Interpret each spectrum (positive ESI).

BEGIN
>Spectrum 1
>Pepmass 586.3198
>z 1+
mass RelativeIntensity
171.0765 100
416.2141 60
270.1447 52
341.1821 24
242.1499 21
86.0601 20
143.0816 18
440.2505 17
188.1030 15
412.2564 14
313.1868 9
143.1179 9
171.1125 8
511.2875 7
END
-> Likely formula C25H43N7O9 ([M+H]+, ion C25H44N7O9+). It comes off at 117 s.
Peak assignments: 86.0601 C4H8NO+; 143.0816 C6H11N2O2+; 143.1179 C7H15N2O+; 171.0765 C7H11N2O3+; 171.1125 C8H15N2O2+; 188.1030 C7H14N3O3+; 242.1499 C11H20N3O3+; 270.1447 C12H20N3O4+; 341.1821 C15H25N4O5+; 412.2564 C19H34N5O5+; 416.2141 C17H30N5O7+; 440.2505 C20H34N5O6+; 511.2875 C23H39N6O7+ (loss of C2H5NO2)

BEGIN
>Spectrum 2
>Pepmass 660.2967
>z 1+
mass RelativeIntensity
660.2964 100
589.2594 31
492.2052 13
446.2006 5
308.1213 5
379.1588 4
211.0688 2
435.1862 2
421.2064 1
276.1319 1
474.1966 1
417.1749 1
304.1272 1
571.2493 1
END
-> Likely formula C28H43N7O10 ([M+Na]+, ion C28H43N7NaO10+). Class: Polypeptides. It comes off at 121 s.
Peak assignments: 211.0688 C7H12N2NaO4+; 308.1213 C12H19N3NaO5+; 589.2594 C25H38N6NaO9+ (loss of C3H5NO); 660.2964 precursor

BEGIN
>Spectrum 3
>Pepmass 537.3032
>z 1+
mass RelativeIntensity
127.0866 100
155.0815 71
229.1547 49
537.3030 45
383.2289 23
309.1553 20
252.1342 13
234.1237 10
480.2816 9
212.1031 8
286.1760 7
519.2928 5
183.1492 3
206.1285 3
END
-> Likely formula C25H40N6O7 ([M+H]+, ion C25H41N6O7+). Class: Polypeptides. It comes off at 122 s.
Peak assignments: 127.0866 C6H11N2O+; 155.0815 C7H11N2O2+; 212.1031 C9H14N3O3+; 229.1547 C11H21N2O3+; 234.1237 C12H16N3O2+; 252.1342 C12H18N3O3+; 286.1760 C13H24N3O4+; 309.1553 C14H21N4O4+; 383.2289 C18H31N4O5+; 480.2816 C23H38N5O6+ (loss of C2H3NO); 519.2928 C25H39N6O6+ (loss of H2O); 537.3030 precursor
Structure candidates for C25H40N6O7 [M+H]+, most likely first: CCC(C)C(NC(=O)C1CCCN1C(=O)CNC(=O)C1CCCN1C(=O)C1CCCN1C(=O)CN)C(=O)O (in silico): 0.09; CC(C)CC(NC(=O)C1CCCN1C(=O)CNC(=O)C1CCCN1C(=O)C1CCCN1C(=O)CN)C(=O)O (in silico): 0.03; other: 0.88

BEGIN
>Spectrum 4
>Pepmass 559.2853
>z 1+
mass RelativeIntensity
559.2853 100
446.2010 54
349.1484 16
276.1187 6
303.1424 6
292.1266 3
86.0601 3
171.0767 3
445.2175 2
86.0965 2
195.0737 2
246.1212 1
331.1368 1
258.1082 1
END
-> Likely formula C25H40N6O7 ([M+Na]+, ion C25H40N6NaO7+). Class: Polypeptides. It comes off at 122 s.
Peak assignments: 86.0601 C4H8NO+; 171.0767 C7H11N2O3+; 276.1187 C10H18N3O6+; 292.1266 C12H19N3NaO4+; 349.1484 C14H22N4NaO5+; 445.2175 C19H30N6NaO5+; 446.2010 C19H29N5NaO6+; 559.2853 precursor
Structure candidates for C25H40N6O7 [M+Na]+, most likely first: CCC(C)C(NC(=O)C1CCCN1C(=O)CNC(=O)C1CCCN1C(=O)C1CCCN1C(=O)CN)C(=O)O (in silico): 0.08; CC(C)CC(NC(=O)C1CCCN1C(=O)CNC(=O)C1CCCN1C(=O)C1CCCN1C(=O)CN)C(=O)O (in silico): 0.04; other: 0.88

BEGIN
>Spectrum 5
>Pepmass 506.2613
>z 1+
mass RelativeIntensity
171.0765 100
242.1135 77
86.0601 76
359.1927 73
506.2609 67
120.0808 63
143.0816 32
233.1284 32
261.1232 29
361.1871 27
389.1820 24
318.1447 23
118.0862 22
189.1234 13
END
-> Likely formula C24H35N5O7 ([M+H]+, ion C24H36N5O7+). Class: Carboxylic acids and derivatives. It comes off at 122 s.
Peak assignments: 86.0601 C4H8NO+; 118.0862 C5H12NO2+; 120.0808 C8H10N+; 143.0816 C6H11N2O2+; 171.0765 C7H11N2O3+; 189.1234 C8H17N2O3+; 233.1284 C13H17N2O2+; 242.1135 C10H16N3O4+; 261.1232 C14H17N2O3+; 318.1447 C16H20N3O4+; 359.1927 C15H27N4O6+; 361.1871 C18H25N4O4+; 389.1820 C19H25N4O5+; 506.2609 precursor
Structure candidates for C24H35N5O7 [M+H]+, most likely first: CC(NC(=O)CNC(=O)C1CC(O)CN1C(=O)C(N)Cc1ccccc1)C(=O)NC(C(=O)O)C(C)C (in silico): 0.22; other: 0.78

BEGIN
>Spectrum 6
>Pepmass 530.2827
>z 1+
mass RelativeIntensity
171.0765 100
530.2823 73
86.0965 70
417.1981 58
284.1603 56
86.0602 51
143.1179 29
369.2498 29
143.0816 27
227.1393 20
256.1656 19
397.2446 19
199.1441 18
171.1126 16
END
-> Likely formula C23H39N5O9 ([M+H]+, ion C23H40N5O9+). It comes off at 122 s.
Peak assignments: 86.0602 C4H8NO+; 86.0965 C5H12N+; 143.0816 C6H11N2O2+; 143.1179 C7H15N2O+; 171.0765 C7H11N2O3+; 171.1126 C8H15N2O2+; 199.1441 C10H19N2O2+; 227.1393 C11H19N2O3+; 256.1656 C12H22N3O3+; 284.1603 C13H22N3O4+; 369.2498 C18H33N4O4+; 417.1981 C17H29N4O8+; 530.2823 precursor

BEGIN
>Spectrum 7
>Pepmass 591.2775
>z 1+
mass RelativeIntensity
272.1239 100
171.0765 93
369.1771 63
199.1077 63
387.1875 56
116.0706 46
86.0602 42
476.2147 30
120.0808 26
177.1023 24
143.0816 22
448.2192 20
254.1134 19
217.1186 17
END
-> Likely formula C27H38N6O9 ([M+H]+, ion C27H39N6O9+). It comes off at 123 s.
Peak assignments: 86.0602 C4H8NO+; 116.0706 C5H10NO2+; 120.0808 C8H10N+; 143.0816 C6H11N2O2+; 171.0765 C7H11N2O3+; 177.1023 C10H13N2O+; 199.1077 C9H15N2O3+; 217.1186 C9H17N2O4+; 254.1134 C11H16N3O4+; 272.1239 C11H18N3O5+; 369.1771 C16H25N4O6+; 387.1875 C16H27N4O7+; 448.2192 C21H30N5O6+; 476.2147 C22H30N5O7+

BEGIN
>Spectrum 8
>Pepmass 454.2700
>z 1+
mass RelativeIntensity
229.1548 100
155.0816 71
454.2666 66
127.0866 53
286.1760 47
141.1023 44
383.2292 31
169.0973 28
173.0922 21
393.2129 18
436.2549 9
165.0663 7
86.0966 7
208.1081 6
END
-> Unknown. It comes off at 123 s.

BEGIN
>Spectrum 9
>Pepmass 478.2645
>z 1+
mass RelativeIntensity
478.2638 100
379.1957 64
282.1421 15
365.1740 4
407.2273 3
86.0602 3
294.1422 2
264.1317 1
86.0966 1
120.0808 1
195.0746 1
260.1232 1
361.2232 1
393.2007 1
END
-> Likely formula C21H37N5O6 ([M+Na]+, ion C21H37N5NaO6+). It comes off at 124 s.
Peak assignments: 86.0602 C4H8NO+; 282.1421 C11H21N3NaO4+; 379.1957 C16H28N4NaO5+ (loss of C5H9NO); 407.2273 C18H32N4NaO5+ (loss of C3H5NO); 478.2638 precursor

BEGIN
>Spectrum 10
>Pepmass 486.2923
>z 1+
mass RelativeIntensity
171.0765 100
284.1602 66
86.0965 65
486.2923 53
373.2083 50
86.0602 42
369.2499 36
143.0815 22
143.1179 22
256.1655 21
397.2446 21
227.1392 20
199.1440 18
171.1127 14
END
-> Likely formula C22H39N5O7 ([M+H]+, ion C22H40N5O7+). It comes off at 125 s.
Peak assignments: 86.0602 C4H8NO+; 86.0965 C5H12N+; 143.0815 C6H11N2O2+; 143.1179 C7H15N2O+; 171.0765 C7H11N2O3+; 171.1127 C8H15N2O2+; 199.1440 C10H19N2O2+; 227.1392 C11H19N2O3+; 256.1655 C12H22N3O3+; 284.1602 C13H22N3O4+; 369.2499 C18H33N4O4+; 373.2083 C16H29N4O6+; 397.2446 C19H33N4O5+ (loss of C3H7NO2); 486.2923 precursor

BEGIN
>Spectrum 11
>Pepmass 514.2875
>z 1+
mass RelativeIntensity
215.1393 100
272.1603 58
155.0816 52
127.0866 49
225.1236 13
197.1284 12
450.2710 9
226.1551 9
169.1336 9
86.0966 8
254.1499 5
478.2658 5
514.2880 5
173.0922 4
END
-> Likely formula C23H39N5O8 ([M+H]+, ion C23H40N5O8+). Class: Polypeptides. It comes off at 128 s.
Peak assignments: 86.0966 C5H12N+; 127.0866 C6H11N2O+; 155.0816 C7H11N2O2+; 169.1336 C9H17N2O+; 173.0922 C7H13N2O3+; 197.1284 C10H17N2O2+; 215.1393 C10H19N2O3+; 225.1236 C11H17N2O3+; 226.1551 C11H20N3O2+; 254.1499 C12H20N3O3+; 272.1603 C12H22N3O4+; 450.2710 C22H36N5O5+ (loss of CH2O2 + H2O); 478.2658 C23H36N5O6+ (loss of 2 H2O); 514.2880 precursor
Structure candidates for C23H39N5O8 [M+H]+, most likely first: CC(C)CC(NC(=O)C(N)CCC(=O)O)C(=O)NCC(=O)N1CCCC1C(=O)NC(C(=O)O)C(C)C (in silico): 0.11; CCC(C)C(NC(=O)C(N)CCC(=O)O)C(=O)NCC(=O)N1CCCC1C(=O)NC(C(=O)O)C(C)C (in silico): 0.03; other: 0.86

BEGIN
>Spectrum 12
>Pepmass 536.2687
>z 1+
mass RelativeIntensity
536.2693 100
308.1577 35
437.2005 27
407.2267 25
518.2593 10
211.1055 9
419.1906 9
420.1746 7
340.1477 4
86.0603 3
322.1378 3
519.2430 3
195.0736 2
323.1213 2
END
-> Likely formula C23H39N5O8 ([M+Na]+, ion C23H39N5NaO8+). It comes off at 129 s.
Peak assignments: 86.0603 C4H8NO+; 195.0736 C7H12N2NaO3+; 211.1055 C8H16N2NaO3+; 308.1577 C13H23N3NaO4+; 322.1378 C13H21N3NaO5+; 323.1213 C13H20N2NaO6+; 340.1477 C13H23N3NaO6+; 407.2267 C18H32N4NaO5+; 419.1906 C18H28N4NaO6+; 420.1746 C18H27N3NaO7+; 437.2005 C18H30N4NaO7+ (loss of C5H9NO); 518.2593 C23H37N5NaO7+ (loss of H2O); 519.2430 C23H36N4NaO8+ (loss of NH3); 536.2693 precursor

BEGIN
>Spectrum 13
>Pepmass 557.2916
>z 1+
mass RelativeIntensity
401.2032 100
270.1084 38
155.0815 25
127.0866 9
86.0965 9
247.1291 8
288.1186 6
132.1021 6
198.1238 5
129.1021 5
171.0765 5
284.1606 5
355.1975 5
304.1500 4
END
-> Likely formula C24H40N6O9 ([M+H]+, ion C24H41N6O9+). Class: Carboxylic acids and derivatives. It comes off at 129 s.
Peak assignments: 86.0965 C5H12N+; 127.0866 C6H11N2O+; 129.1021 C6H13N2O+; 132.1021 C6H14NO2+; 155.0815 C7H11N2O2+; 171.0765 C7H11N2O3+; 198.1238 C9H16N3O2+; 247.1291 C10H19N2O5+; 270.1084 C11H16N3O5+; 284.1606 C13H22N3O4+; 288.1186 C11H18N3O6+; 401.2032 C17H29N4O7+

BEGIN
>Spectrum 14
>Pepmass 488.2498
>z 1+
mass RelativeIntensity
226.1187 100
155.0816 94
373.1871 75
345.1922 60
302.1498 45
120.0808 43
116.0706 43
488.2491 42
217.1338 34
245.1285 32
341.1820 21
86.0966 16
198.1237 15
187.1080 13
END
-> Likely formula C24H33N5O6 ([M+H]+, ion C24H34N5O6+). Class: Polypeptides. It comes off at 129 s.
Peak assignments: 86.0966 C5H12N+; 116.0706 C5H10NO2+; 120.0808 C8H10N+; 155.0816 C7H11N2O2+; 187.1080 C8H15N2O3+; 198.1237 C9H16N3O2+; 217.1338 C13H17N2O+; 226.1187 C10H16N3O3+; 245.1285 C14H17N2O2+; 302.1498 C16H20N3O3+; 341.1820 C15H25N4O5+; 345.1922 C18H25N4O3+; 373.1871 C19H25N4O4+; 488.2491 precursor
Structure candidates for C24H33N5O6 [M+H]+, most likely first: CC(NC(=O)CNC(=O)C1CCCN1C(=O)C(N)Cc1ccccc1)C(=O)N1CCCC1C(=O)O (in silico): 0.16; other: 0.84

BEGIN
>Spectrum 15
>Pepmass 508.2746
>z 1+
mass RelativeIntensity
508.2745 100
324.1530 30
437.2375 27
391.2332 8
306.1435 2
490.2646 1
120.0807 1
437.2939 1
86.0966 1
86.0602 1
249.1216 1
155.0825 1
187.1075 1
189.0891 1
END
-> Likely formula C22H39N5O7 ([M+Na]+, ion C22H39N5NaO7+). This ion alone may not settle the call. It comes off at 130 s.
Peak assignments: 86.0966 C5H12N+; 120.0807 C8H10N+; 324.1530 C13H23N3NaO5+; 437.2375 C19H34N4NaO6+ (loss of C3H5NO); 490.2646 C22H37N5NaO6+ (loss of H2O); 508.2745 precursor

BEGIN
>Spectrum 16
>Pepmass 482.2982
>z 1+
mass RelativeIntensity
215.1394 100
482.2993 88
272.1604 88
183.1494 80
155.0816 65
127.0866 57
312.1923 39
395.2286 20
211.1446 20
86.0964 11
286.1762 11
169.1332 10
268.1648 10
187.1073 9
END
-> Likely formula C23H39N5O6 ([M+H]+, ion C23H40N5O6+). Class: Polypeptides. It comes off at 130 s.
Peak assignments: 86.0964 C5H12N+; 127.0866 C6H11N2O+; 155.0816 C7H11N2O2+; 169.1332 C9H17N2O+; 183.1494 C10H19N2O+; 187.1073 C8H15N2O3+; 211.1446 C11H19N2O2+; 215.1394 C10H19N2O3+; 268.1648 C13H22N3O3+; 272.1604 C12H22N3O4+; 286.1762 C13H24N3O4+; 312.1923 C15H26N3O4+; 395.2286 C19H31N4O5+ (loss of C4H9NO); 482.2993 precursor
Structure candidates for C23H39N5O6 [M+H]+, most likely first: CC(C)CC(NC(=O)C1CCCN1)C(=O)NCC(=O)N1CCCC1C(=O)NC(C(=O)O)C(C)C (in silico): 0.09; CCC(C)C(NC(=O)C1CCCN1)C(=O)NCC(=O)N1CCCC1C(=O)NC(C(=O)O)C(C)C (in silico): 0.07; other: 0.84

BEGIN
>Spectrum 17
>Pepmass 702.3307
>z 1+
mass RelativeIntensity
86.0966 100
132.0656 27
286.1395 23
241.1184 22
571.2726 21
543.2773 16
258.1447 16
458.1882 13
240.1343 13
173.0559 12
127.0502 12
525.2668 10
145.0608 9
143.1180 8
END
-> Likely formula C29H47N7O13 ([M+H]+, ion C29H48N7O13+). Class: Carboxylic acids and derivatives. It comes off at 132 s.
Peak assignments: 86.0966 C5H12N+; 127.0502 C5H7N2O2+; 132.0656 C5H10NO3+; 143.1180 C7H15N2O+; 145.0608 C5H9N2O3+; 173.0559 C6H9N2O4+; 240.1343 C11H18N3O3+; 241.1184 C11H17N2O4+; 258.1447 C11H20N3O4+; 286.1395 C12H20N3O5+; 571.2726 C24H39N6O10+

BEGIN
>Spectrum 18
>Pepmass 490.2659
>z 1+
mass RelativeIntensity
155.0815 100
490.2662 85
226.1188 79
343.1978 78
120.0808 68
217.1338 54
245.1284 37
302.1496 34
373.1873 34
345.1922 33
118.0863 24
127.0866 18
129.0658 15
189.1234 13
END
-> Likely formula C24H35N5O6 ([M+H]+, ion C24H36N5O6+). Class: Polypeptides. It comes off at 132 s.
Peak assignments: 118.0863 C5H12NO2+; 120.0808 C8H10N+; 127.0866 C6H11N2O+; 129.0658 C5H9N2O2+; 155.0815 C7H11N2O2+; 189.1234 C8H17N2O3+; 217.1338 C13H17N2O+; 226.1188 C10H16N3O3+; 245.1284 C14H17N2O2+; 302.1496 C16H20N3O3+; 343.1978 C15H27N4O5+; 345.1922 C18H25N4O3+; 373.1873 C19H25N4O4+; 490.2662 precursor
Structure candidates for C24H35N5O6 [M+H]+, most likely first: CC(NC(=O)CNC(=O)C1CCCN1C(=O)C(N)Cc1ccccc1)C(=O)NC(C(=O)O)C(C)C (in silico): 0.22; other: 0.78

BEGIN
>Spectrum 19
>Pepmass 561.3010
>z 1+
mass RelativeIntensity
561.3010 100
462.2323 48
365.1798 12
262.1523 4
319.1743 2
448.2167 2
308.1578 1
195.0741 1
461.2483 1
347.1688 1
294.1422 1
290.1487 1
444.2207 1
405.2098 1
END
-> Likely formula C25H42N6O7 ([M+Na]+, ion C25H42N6NaO7+). Class: Polypeptides. It comes off at 133 s.
Peak assignments: 262.1523 C12H21N3NaO2+; 365.1798 C15H26N4NaO5+; 462.2323 C20H33N5NaO6+ (loss of C5H9NO); 561.3010 precursor
Structure candidates for C25H42N6O7 [M+Na]+, most likely first: CCC(C)C(NC(=O)C1CCCN1C(=O)CN)C(=O)NCC(=O)N1CCCC1C(=O)NC(C(=O)O)C(C)C: 0.12; CC(C)CC(NC(=O)C1CCCN1C(=O)CN)C(=O)NCC(=O)N1CCCC1C(=O)NC(C(=O)O)C(C)C (in silico): 0.03; other: 0.85

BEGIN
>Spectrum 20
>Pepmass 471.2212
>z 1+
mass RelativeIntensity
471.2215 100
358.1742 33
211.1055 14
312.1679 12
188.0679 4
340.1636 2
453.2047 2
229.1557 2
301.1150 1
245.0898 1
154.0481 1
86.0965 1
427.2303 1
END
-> Likely formula C22H32N4O6 ([M+Na]+, ion C22H32N4NaO6+). Class: Carboxylic acids and derivatives. This ion alone may not settle the call. It comes off at 136 s.
Peak assignments: 188.0679 C9H11NNaO2+; 211.1055 C8H16N2NaO3+; 312.1679 C16H23N3NaO2+; 340.1636 C17H23N3NaO3+; 358.1742 C17H25N3NaO4+; 471.2215 precursor

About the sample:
Source: Pseudomonas sp. 1606
Mass spectrometer: Q Exactive
Preparation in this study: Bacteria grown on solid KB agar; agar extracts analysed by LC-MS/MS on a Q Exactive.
Time: 48 h
Data set: Pseud Bac interaction
